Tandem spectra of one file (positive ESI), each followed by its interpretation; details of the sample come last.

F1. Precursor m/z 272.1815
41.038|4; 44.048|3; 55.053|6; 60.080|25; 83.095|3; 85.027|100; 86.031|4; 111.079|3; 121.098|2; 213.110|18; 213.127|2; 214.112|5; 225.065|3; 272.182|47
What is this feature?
Composition C14H26NO4+; not identified further. Likely class: Fatty Acyls. Retention time: 7.1 min. Collision energy 20.
Peak formulas, by exact mass: m/z 272.182 C14H26NO4+ precursor; m/z 213.110 C11H17O4+ (C3H9N lost); m/z 85.027 C4H5O2+; m/z 60.080 C3H10N+; m/z 55.053 C4H7+; m/z 41.038 C3H5+

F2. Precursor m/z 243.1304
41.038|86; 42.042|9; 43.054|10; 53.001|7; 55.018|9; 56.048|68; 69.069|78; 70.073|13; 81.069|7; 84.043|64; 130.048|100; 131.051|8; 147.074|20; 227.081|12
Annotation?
C11H19N2O4+; most likely C11H18N2O4 as [M+H]+. No structure assigned. Likely class: Carboxylic acids and derivatives. Retention time: 7.1 min. Collision energy 20.
Peak formulas, by exact mass: m/z 147.074 C5H11N2O3+ (C6H8O lost); m/z 130.048 C5H8NO3+; m/z 84.043 C4H6NO+; m/z 81.069 C6H9+; m/z 69.069 C5H9+; m/z 56.048 C3H6N+; m/z 55.018 C3H3O+; m/z 53.001 C3HO+; m/z 43.054 C3H7+; m/z 41.038 C3H5+

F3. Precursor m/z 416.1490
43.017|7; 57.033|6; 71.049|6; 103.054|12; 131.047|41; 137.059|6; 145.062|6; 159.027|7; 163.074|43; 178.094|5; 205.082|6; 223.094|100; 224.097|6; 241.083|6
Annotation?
C18H26NO10+; most likely C18H22O10 as [M+NH4]+. No structure assigned. Likely class: Organooxygen compounds. Retention time: 7.1 min. Collision energy 20.
Peak formulas, by exact mass: m/z 241.083 C15H13O3+; m/z 223.094 C12H15O4+; m/z 163.074 C10H11O2+; m/z 159.027 C6H7O5+; m/z 145.062 C10H9O+; m/z 137.059 C8H9O2+; m/z 131.047 C9H7O+; m/z 103.054 C8H7+; m/z 71.049 C4H7O+; m/z 57.033 C3H5O+; m/z 43.017 C2H3O+
Candidates for C18H22O10 [M+NH4]+, with the chance of each: COc1cc(CC2CCC(=O)O2)ccc1OC1OC(C(=O)O)C(O)C(O)C1O 0.24; COc1ccc(CC2CCC(=O)O2)cc1OC1OC(C(=O)O)C(O)C(O)C1O 0.07; none of these 0.69

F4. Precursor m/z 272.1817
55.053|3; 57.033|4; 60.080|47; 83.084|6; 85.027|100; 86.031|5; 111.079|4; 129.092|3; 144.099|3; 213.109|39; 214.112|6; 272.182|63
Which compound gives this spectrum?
Composition C14H26NO4+; not identified further. Likely class: Fatty Acyls. Retention time: 7.1 min. Collision energy 20.
Peak formulas, by exact mass: m/z 272.182 C14H26NO4+ precursor; m/z 213.109 C11H17O4+ (C3H9N lost); m/z 85.027 C4H5O2+; m/z 83.084 C6H11+; m/z 60.080 C3H10N+

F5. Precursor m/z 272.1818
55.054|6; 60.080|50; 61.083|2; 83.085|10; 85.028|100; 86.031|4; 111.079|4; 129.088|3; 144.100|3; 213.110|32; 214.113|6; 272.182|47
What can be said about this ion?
Composition C14H26NO4+; not identified further. Likely class: Fatty Acyls. Retention time: 7.1 min. Collision energy 20.
Peak formulas, by exact mass: m/z 272.182 C14H26NO4+ precursor; m/z 213.110 C11H17O4+ (C3H9N lost); m/z 111.079 C7H11O+; m/z 85.028 C4H5O2+; m/z 83.085 C6H11+; m/z 60.080 C3H10N+; m/z 55.054 C4H7+

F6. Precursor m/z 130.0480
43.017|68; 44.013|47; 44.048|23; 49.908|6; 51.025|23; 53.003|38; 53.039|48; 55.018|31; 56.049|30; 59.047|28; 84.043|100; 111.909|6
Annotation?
Composition C5H8NO3+; not identified further. Likely class: Carboxylic acids and derivatives. Possibly formed in the source. Retention time: 7.1 min. Collision energy 20.
Peak formulas, by exact mass: m/z 84.043 C4H6NO+ (CH2O2 lost); m/z 56.049 C3H6N+ (C2H2O3 lost); m/z 55.018 C3H3O+ (C2H5NO2 lost); m/z 53.039 C4H5+ (CH3NO3 lost); m/z 53.003 C3HO+ (C2H7NO2 lost); m/z 44.048 C2H6N+ (C3H2O3 lost); m/z 44.013 CH2NO+ (C4H6O2 lost); m/z 43.017 C2H3O+ (C3H5NO2 lost)

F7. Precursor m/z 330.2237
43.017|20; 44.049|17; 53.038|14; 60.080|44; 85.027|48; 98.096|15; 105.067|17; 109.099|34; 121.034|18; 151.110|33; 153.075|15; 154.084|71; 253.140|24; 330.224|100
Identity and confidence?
acylcarnitine; CAR 10:1;O; C17H31NO5; [M+H]+. Retention time: 7.1 min. Collision energy 20.
Peak formulas, by exact mass: m/z 330.224 C17H32NO5+ precursor; m/z 253.140 C14H21O4+ (C3H11NO lost); m/z 154.084 C8H12NO2+; m/z 153.075 C5H13O5+; m/z 151.110 C10H15O+; m/z 109.099 C8H13+; m/z 98.096 C6H12N+; m/z 85.027 C4H5O2+; m/z 60.080 C3H10N+; m/z 53.038 C4H5+; m/z 44.049 C2H6N+; m/z 43.017 C2H3O+

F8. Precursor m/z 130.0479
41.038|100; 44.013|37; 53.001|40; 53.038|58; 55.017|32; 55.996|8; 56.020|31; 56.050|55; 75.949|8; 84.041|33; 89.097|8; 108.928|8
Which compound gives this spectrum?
Composition C5H8NO3+; not identified further. Possibly formed in the source. Retention time: 7.1 min. Collision energy 20.
Peak formulas, by exact mass: m/z 56.050 C3H6N+ (C2H2O3 lost); m/z 55.017 C3H3O+ (C2H5NO2 lost); m/z 53.038 C4H5+ (CH3NO3 lost); m/z 53.001 C3HO+ (C2H7NO2 lost); m/z 44.013 CH2NO+ (C4H6O2 lost); m/z 41.038 C3H5+ (C2H3NO3 lost)

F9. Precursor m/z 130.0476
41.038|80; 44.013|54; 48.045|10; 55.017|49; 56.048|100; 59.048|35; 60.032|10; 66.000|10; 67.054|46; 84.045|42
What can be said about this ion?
Composition C5H8NO3+; not identified further. Possibly formed in the source. Retention time: 7.1 min. Collision energy 20.
Peak formulas, by exact mass: m/z 84.045 C4H6NO+ (CH2O2 lost); m/z 59.048 C3H7O+ (C2HNO2 lost); m/z 56.048 C3H6N+ (C2H2O3 lost); m/z 55.017 C3H3O+ (C2H5NO2 lost); m/z 48.045 CH6NO+ (C4H2O2 lost); m/z 44.013 CH2NO+ (C4H6O2 lost); m/z 41.038 C3H5+ (C2H3NO3 lost)

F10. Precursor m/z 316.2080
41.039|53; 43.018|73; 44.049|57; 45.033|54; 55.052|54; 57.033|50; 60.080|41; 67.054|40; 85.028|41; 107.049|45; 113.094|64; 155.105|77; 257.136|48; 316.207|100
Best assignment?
Fragments are those of a acylcarnitine. Mass fits CAR 9:1;O, C16H29NO5, as [M+H]+. Retention time: 7.1 min. Collision energy 20.
Peak formulas, by exact mass: m/z 316.207 C16H30NO5+ precursor; m/z 257.136 C13H21O5+ (C3H9N lost); m/z 155.105 C9H15O2+; m/z 113.094 C7H13O+; m/z 107.049 C7H7O+; m/z 85.028 C4H5O2+; m/z 67.054 C5H7+; m/z 60.080 C3H10N+; m/z 57.033 C3H5O+; m/z 55.052 C4H7+; m/z 45.033 C2H5O+; m/z 44.049 C2H6N+; m/z 43.018 C2H3O+; m/z 41.039 C3H5+

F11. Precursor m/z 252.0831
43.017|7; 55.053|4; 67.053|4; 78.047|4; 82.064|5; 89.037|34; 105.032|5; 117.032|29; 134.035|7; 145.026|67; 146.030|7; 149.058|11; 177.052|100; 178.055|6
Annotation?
Composition C12H14NO5+; not identified further. Retention time: 7.2 min. Collision energy 20.
Peak formulas, by exact mass: m/z 177.052 C10H9O3+ (C2H5NO2 lost); m/z 149.058 C9H9O2+; m/z 145.026 C9H5O2+; m/z 117.032 C8H5O+; m/z 105.032 C7H5O+; m/z 89.037 C7H5+; m/z 82.064 C5H8N+; m/z 43.017 C2H3O+

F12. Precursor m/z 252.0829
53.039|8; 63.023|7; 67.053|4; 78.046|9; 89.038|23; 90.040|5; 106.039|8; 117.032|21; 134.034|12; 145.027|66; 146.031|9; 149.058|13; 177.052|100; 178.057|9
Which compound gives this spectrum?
Composition C12H14NO5+; not identified further. Retention time: 7.2 min. Collision energy 20.
Peak formulas, by exact mass: m/z 177.052 C10H9O3+ (C2H5NO2 lost); m/z 149.058 C9H9O2+; m/z 145.027 C9H5O2+; m/z 117.032 C8H5O+; m/z 89.038 C7H5+; m/z 67.053 C5H7+; m/z 63.023 C5H3+; m/z 53.039 C4H5+

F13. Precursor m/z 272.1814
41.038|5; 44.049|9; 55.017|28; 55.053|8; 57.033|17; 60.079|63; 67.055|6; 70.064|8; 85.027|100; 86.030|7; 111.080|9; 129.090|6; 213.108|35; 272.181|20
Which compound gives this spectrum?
Composition C14H26NO4+; not identified further. Likely class: Fatty Acyls. Retention time: 7.3 min. Collision energy 20.
Peak formulas, by exact mass: m/z 272.181 C14H26NO4+ precursor; m/z 129.090 C7H13O2+; m/z 111.080 C7H11O+; m/z 85.027 C4H5O2+; m/z 70.064 C4H8N+; m/z 67.055 C5H7+; m/z 60.079 C3H10N+; m/z 57.033 C3H5O+; m/z 55.053 C4H7+; m/z 55.017 C3H3O+; m/z 44.049 C2H6N+; m/z 41.038 C3H5+

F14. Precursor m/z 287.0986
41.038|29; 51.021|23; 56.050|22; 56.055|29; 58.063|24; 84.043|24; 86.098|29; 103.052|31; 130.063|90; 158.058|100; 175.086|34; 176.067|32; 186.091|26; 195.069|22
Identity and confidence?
Composition C15H15N2O4+; not identified further. This ion alone may not settle the call. Retention time: 7.3 min. Collision energy 20.
Peak formulas, by exact mass: m/z 186.091 C12H12NO+; m/z 175.086 C10H11N2O+; m/z 158.058 C10H8NO+; m/z 130.063 C9H8N+; m/z 103.052 C8H7+; m/z 84.043 C4H6NO+; m/z 58.063 C3H8N+; m/z 56.050 C3H6N+; m/z 51.021 C4H3+; m/z 41.038 C3H5+

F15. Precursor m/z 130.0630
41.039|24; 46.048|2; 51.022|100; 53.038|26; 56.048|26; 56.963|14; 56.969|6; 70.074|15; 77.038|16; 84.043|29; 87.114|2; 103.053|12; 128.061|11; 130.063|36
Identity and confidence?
Composition C9H8N+; not identified further. Retention time: 7.3 min. Collision energy 20.
Peak formulas, by exact mass: m/z 103.053 C8H7+ (HCN lost); m/z 77.038 C6H5+ (C3H3N lost); m/z 53.038 C4H5+ (C5H3N lost); m/z 51.022 C4H3+ (C5H5N lost); m/z 41.039 C3H5+ (C6H3N lost)

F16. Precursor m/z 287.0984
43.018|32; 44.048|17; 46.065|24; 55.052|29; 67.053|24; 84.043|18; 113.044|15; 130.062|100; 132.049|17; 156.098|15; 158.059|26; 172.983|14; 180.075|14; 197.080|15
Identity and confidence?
Composition C15H15N2O4+; not identified further. This ion alone may not settle the call. Retention time: 7.3 min. Collision energy 20.
Peak formulas, by exact mass: m/z 158.059 C10H8NO+; m/z 84.043 C4H6NO+; m/z 67.053 C5H7+; m/z 55.052 C4H7+; m/z 46.065 C2H8N+; m/z 44.048 C2H6N+; m/z 43.018 C2H3O+

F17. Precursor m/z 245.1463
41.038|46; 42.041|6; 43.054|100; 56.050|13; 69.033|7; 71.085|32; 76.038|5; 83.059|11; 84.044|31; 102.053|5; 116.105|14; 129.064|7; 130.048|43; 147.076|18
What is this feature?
C11H21N2O4+; most likely C11H20N2O4 as [M+H]+. No structure assigned. Likely class: Carboxylic acids and derivatives. Retention time: 7.4 min. Collision energy 20.
Peak formulas, by exact mass: m/z 147.076 C5H11N2O3+ (C6H10O lost); m/z 130.048 C5H8NO3+; m/z 129.064 C5H9N2O2+; m/z 116.105 C6H14NO+; m/z 102.053 C4H8NO2+; m/z 84.044 C4H6NO+; m/z 83.059 C4H7N2+; m/z 76.038 C2H6NO2+; m/z 71.085 C5H11+; m/z 69.033 C4H5O+; m/z 56.050 C3H6N+; m/z 43.054 C3H7+; m/z 41.038 C3H5+

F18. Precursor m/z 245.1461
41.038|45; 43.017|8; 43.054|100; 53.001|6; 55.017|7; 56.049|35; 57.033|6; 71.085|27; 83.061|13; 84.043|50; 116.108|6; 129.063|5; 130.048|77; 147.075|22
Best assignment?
C11H21N2O4+; most likely C11H20N2O4 as [M+H]+. No structure assigned. Likely class: Carboxylic acids and derivatives. Retention time: 7.4 min. Collision energy 20.
Peak formulas, by exact mass: m/z 147.075 C5H11N2O3+ (C6H10O lost); m/z 130.048 C5H8NO3+; m/z 116.108 C6H14NO+; m/z 84.043 C4H6NO+; m/z 83.061 C4H7N2+; m/z 71.085 C5H11+; m/z 57.033 C3H5O+; m/z 56.049 C3H6N+; m/z 55.017 C3H3O+; m/z 53.001 C3HO+; m/z 43.054 C3H7+; m/z 43.017 C2H3O+; m/z 41.038 C3H5+

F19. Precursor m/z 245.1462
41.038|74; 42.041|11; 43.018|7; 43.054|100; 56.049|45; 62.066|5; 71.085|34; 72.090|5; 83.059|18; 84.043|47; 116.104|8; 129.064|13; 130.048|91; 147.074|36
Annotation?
C11H21N2O4+; most likely C11H20N2O4 as [M+H]+. No structure assigned. Likely class: Carboxylic acids and derivatives. Retention time: 7.4 min. Collision energy 20.
Peak formulas, by exact mass: m/z 147.074 C5H11N2O3+ (C6H10O lost); m/z 130.048 C5H8NO3+; m/z 129.064 C5H9N2O2+; m/z 84.043 C4H6NO+; m/z 83.059 C4H7N2+; m/z 71.085 C5H11+; m/z 56.049 C3H6N+; m/z 43.054 C3H7+; m/z 43.018 C2H3O+; m/z 41.038 C3H5+

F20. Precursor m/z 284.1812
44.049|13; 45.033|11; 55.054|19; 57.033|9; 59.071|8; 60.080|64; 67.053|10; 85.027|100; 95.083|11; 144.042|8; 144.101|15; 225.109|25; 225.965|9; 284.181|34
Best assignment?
Composition C15H26NO4+; not identified further. Likely class: Fatty Acyls. Retention time: 7.4 min. Collision energy 20.
Peak formulas, by exact mass: m/z 284.181 C15H26NO4+ precursor; m/z 225.109 C12H17O4+ (C3H9N lost); m/z 144.101 C7H14NO2+; m/z 144.042 C9H6NO+; m/z 95.083 C7H11+; m/z 85.027 C4H5O2+; m/z 67.053 C5H7+; m/z 60.080 C3H10N+; m/z 57.033 C3H5O+; m/z 55.054 C4H7+; m/z 45.033 C2H5O+; m/z 44.049 C2H6N+

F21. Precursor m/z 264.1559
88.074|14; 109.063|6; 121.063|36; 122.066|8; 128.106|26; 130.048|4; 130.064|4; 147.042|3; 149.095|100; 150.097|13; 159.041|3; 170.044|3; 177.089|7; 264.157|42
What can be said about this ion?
C15H22NO3+; most likely C15H21NO3 as [M+H]+. No structure assigned. Likely class: Organooxygen compounds. Retention time: 7.4 min. Collision energy 20.
Peak formulas, by exact mass: m/z 264.157 C15H22NO3+ precursor; m/z 177.089 C11H13O2+ (C4H9NO lost); m/z 149.095 C10H13O+; m/z 130.064 C9H8N+; m/z 130.048 C5H8NO3+; m/z 128.106 C7H14NO+; m/z 121.063 C8H9O+; m/z 109.063 C7H9O+; m/z 88.074 C4H10NO+
Candidates for C15H21NO3 [M+H]+, with the chance of each: 1-(4-methoxyphenyl)-2-methyl-2-morpholin-4-ylpropan-1-one, COc1ccc(C(=O)C(C)(C)N2CCOCC2)cc1 0.49; 1-(3-methoxyphenyl)-2-methyl-2-morpholin-4-ylpropan-1-one, COc1cccc(C(=O)C(C)(C)N2CCOCC2)c1 0.26; none of these 0.25

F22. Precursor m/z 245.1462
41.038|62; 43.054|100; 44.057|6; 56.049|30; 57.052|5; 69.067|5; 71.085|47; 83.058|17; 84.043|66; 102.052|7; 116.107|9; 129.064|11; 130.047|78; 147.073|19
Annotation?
C11H21N2O4+; most likely C11H20N2O4 as [M+H]+. No structure assigned. Likely class: Carboxylic acids and derivatives. Retention time: 7.4 min. Collision energy 20.
Peak formulas, by exact mass: m/z 129.064 C5H9N2O2+; m/z 116.107 C6H14NO+; m/z 84.043 C4H6NO+; m/z 83.058 C4H7N2+; m/z 71.085 C5H11+; m/z 56.049 C3H6N+; m/z 43.054 C3H7+; m/z 41.038 C3H5+

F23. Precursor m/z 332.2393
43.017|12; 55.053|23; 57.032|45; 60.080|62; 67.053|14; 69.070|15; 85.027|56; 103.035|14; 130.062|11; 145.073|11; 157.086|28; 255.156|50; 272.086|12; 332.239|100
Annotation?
CAR 10:0;O, C17H33NO5, [M+H]+; acylcarnitine by its class-specific fragments. Retention time: 7.4 min. Collision energy 20.
Peak formulas, by exact mass: m/z 332.239 C17H34NO5+ precursor; m/z 255.156 C14H23O4+ (C3H11NO lost); m/z 157.086 C8H13O3+; m/z 85.027 C4H5O2+; m/z 69.070 C5H9+; m/z 67.053 C5H7+; m/z 60.080 C3H10N+; m/z 57.032 C3H5O+; m/z 55.053 C4H7+; m/z 43.017 C2H3O+

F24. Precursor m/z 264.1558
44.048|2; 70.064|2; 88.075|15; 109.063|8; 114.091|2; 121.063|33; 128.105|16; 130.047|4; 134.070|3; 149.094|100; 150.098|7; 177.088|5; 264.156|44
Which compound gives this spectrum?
C15H22NO3+; most likely C15H21NO3 as [M+H]+. No structure assigned. Likely class: Organooxygen compounds. Retention time: 7.4 min. Collision energy 20.
Peak formulas, by exact mass: m/z 264.156 C15H22NO3+ precursor; m/z 177.088 C11H13O2+ (C4H9NO lost); m/z 149.094 C10H13O+; m/z 128.105 C7H14NO+; m/z 121.063 C8H9O+; m/z 109.063 C7H9O+; m/z 88.075 C4H10NO+
Candidates for C15H21NO3 [M+H]+, with the chance of each: 1-(4-methoxyphenyl)-2-methyl-2-morpholin-4-ylpropan-1-one, COc1ccc(C(=O)C(C)(C)N2CCOCC2)cc1 0.49; 1-(3-methoxyphenyl)-2-methyl-2-morpholin-4-ylpropan-1-one, COc1cccc(C(=O)C(C)(C)N2CCOCC2)c1 0.26; none of these 0.25

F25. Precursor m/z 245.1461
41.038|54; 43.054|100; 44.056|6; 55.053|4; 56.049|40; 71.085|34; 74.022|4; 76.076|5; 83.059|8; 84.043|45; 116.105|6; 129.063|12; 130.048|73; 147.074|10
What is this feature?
C11H21N2O4+; most likely C11H20N2O4 as [M+H]+. No structure assigned. Likely class: Carboxylic acids and derivatives. Retention time: 7.4 min. Collision energy 20.
Peak formulas, by exact mass: m/z 147.074 C5H11N2O3+ (C6H10O lost); m/z 130.048 C5H8NO3+; m/z 116.105 C6H14NO+; m/z 84.043 C4H6NO+; m/z 83.059 C4H7N2+; m/z 76.076 C3H10NO+; m/z 74.022 C2H4NO2+; m/z 71.085 C5H11+; m/z 56.049 C3H6N+; m/z 55.053 C4H7+; m/z 43.054 C3H7+; m/z 41.038 C3H5+

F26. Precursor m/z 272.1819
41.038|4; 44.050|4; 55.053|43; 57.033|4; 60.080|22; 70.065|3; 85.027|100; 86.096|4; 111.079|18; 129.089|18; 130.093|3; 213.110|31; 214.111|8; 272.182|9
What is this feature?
Composition C14H26NO4+; not identified further. Likely class: Fatty Acyls. Retention time: 7.5 min. Collision energy 20.
Peak formulas, by exact mass: m/z 272.182 C14H26NO4+ precursor; m/z 213.110 C11H17O4+ (C3H9N lost); m/z 129.089 C7H13O2+; m/z 111.079 C7H11O+; m/z 86.096 C5H12N+; m/z 85.027 C4H5O2+; m/z 60.080 C3H10N+; m/z 55.053 C4H7+

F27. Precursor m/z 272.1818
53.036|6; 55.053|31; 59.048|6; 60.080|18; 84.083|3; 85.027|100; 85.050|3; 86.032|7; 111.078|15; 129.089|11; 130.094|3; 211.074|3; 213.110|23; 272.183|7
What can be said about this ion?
Composition C14H26NO4+; not identified further. Likely class: Fatty Acyls. Retention time: 7.5 min. Collision energy 20.
Peak formulas, by exact mass: m/z 272.183 C14H26NO4+ precursor; m/z 213.110 C11H17O4+ (C3H9N lost); m/z 129.089 C7H13O2+; m/z 111.078 C7H11O+; m/z 85.027 C4H5O2+; m/z 60.080 C3H10N+; m/z 59.048 C3H7O+; m/z 55.053 C4H7+

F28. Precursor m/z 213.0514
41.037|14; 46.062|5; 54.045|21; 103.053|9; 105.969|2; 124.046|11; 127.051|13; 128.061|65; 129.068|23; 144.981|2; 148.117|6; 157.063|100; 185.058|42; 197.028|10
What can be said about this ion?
Composition C13H9O3+; not identified further. Retention time: 7.6 min. Collision energy 20.
Peak formulas, by exact mass: m/z 185.058 C12H9O2+ (CO lost); m/z 157.063 C11H9O+ (C2O2 lost); m/z 129.068 C10H9+ (C3O3 lost)
Candidates for C13H8O3 [M+H]+, with the chance of each: pyrano[2,3-g][1]benzoxepin-2-one, O=c1ccc2ccc3c(c2o1)C=CC=CO3 0.33; none of these 0.67

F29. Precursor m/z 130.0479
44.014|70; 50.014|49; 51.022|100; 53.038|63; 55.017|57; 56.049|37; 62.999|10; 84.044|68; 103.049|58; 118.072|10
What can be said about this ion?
C5H8NO3+; most likely C5H7NO3 as [M+H]+. No structure assigned. Retention time: 7.6 min. Collision energy 20.
Peak formulas, by exact mass: m/z 84.044 C4H6NO+ (CH2O2 lost); m/z 56.049 C3H6N+ (C2H2O3 lost); m/z 55.017 C3H3O+ (C2H5NO2 lost); m/z 53.038 C4H5+ (CH3NO3 lost); m/z 51.022 C4H3+ (CH5NO3 lost); m/z 44.014 CH2NO+ (C4H6O2 lost)
Candidates for C5H7NO3 [M+H]+, with the chance of each: Pyroglutamic acid, O=C1CCC(C(=O)O)N1 0.09; 4-hydroxy-2,3-dihydro-1H-pyrrole-2-carboxylic acid, O=C(O)C1CC(O)=CN1 0.04; none of these 0.87

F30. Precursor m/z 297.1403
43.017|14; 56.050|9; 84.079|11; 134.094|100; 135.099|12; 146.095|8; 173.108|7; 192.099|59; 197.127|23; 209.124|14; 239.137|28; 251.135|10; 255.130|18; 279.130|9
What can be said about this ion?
C14H21N2O5+; most likely C14H20N2O5 as [M+H]+. No structure assigned. Likely class: Carboxylic acids and derivatives. Retention time: 7.6 min. Collision energy 20.
Peak formulas, by exact mass: m/z 279.130 C14H19N2O4+ (H2O lost); m/z 255.130 C12H19N2O4+ (C2H2O lost); m/z 251.135 C13H19N2O3+ (CH2O2 lost); m/z 239.137 C12H19N2O3+ (C2H2O2 lost); m/z 197.127 C10H17N2O2+; m/z 192.099 C11H14NO2+; m/z 173.108 C11H13N2+; m/z 146.095 C10H12N+; m/z 134.094 C9H12N+; m/z 84.079 C5H10N+; m/z 56.050 C3H6N+; m/z 43.017 C2H3O+
Candidates for C14H20N2O5 [M+H]+, with the chance of each: CC(=O)NC(CCCCn1cccc1C(=O)CO)C(=O)O (in silico) 0.11; CC(=O)NC(CCCCn1c(C=O)ccc1CO)C(=O)O (in silico) 0.03; none of these 0.86

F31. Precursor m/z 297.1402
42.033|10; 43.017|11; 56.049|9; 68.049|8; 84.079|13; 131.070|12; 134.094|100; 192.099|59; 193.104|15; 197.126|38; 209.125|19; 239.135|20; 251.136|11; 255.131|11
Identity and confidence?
C14H21N2O5+; most likely C14H20N2O5 as [M+H]+. No structure assigned. Likely class: Carboxylic acids and derivatives. Retention time: 7.6 min. Collision energy 20.
Peak formulas, by exact mass: m/z 255.131 C12H19N2O4+ (C2H2O lost); m/z 251.136 C13H19N2O3+ (CH2O2 lost); m/z 239.135 C12H19N2O3+ (C2H2O2 lost); m/z 197.126 C10H17N2O2+; m/z 134.094 C9H12N+; m/z 131.070 C6H11O3+; m/z 84.079 C5H10N+; m/z 68.049 C4H6N+; m/z 56.049 C3H6N+; m/z 43.017 C2H3O+; m/z 42.033 C2H4N+
Candidates for C14H20N2O5 [M+H]+, with the chance of each: CC(=O)NC(CCCCn1cccc1C(=O)CO)C(=O)O (in silico) 0.11; CC(=O)NC(CCCCn1c(C=O)ccc1CO)C(=O)O (in silico) 0.03; none of these 0.86

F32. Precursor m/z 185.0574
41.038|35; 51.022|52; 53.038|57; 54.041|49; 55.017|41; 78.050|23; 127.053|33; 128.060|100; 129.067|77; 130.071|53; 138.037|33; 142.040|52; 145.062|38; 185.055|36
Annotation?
Composition C12H9O2+; not identified further. Possibly formed in the source. Retention time: 7.6 min. Collision energy 20.
Peak formulas, by exact mass: m/z 129.067 C10H9+ (C2O2 lost); m/z 127.053 C10H7+ (C2H2O2 lost); m/z 55.017 C3H3O+; m/z 53.038 C4H5+; m/z 51.022 C4H3+

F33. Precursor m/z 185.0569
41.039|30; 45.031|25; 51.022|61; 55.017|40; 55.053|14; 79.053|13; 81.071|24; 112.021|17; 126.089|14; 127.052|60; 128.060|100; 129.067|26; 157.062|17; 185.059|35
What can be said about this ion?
Composition C12H9O2+; not identified further. Possibly formed in the source. Retention time: 7.7 min. Collision energy 20.
Peak formulas, by exact mass: m/z 185.059 C12H9O2+ precursor; m/z 157.062 C11H9O+ (CO lost); m/z 127.052 C10H7+ (C2H2O2 lost); m/z 55.017 C3H3O+; m/z 51.022 C4H3+

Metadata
Species: Homo sapiens
Instrument: Bruker TIMS tof MS
Material: urine
Extract: FASP filtrate
Sample: sample source: Urine; factor: Metabolite peak Area; chromatography: Reversed phase; Bruker Intensity Solo 1.8 C18-2 (2.1 × 100 mm 1.8 μm 90 Å)
Dataset: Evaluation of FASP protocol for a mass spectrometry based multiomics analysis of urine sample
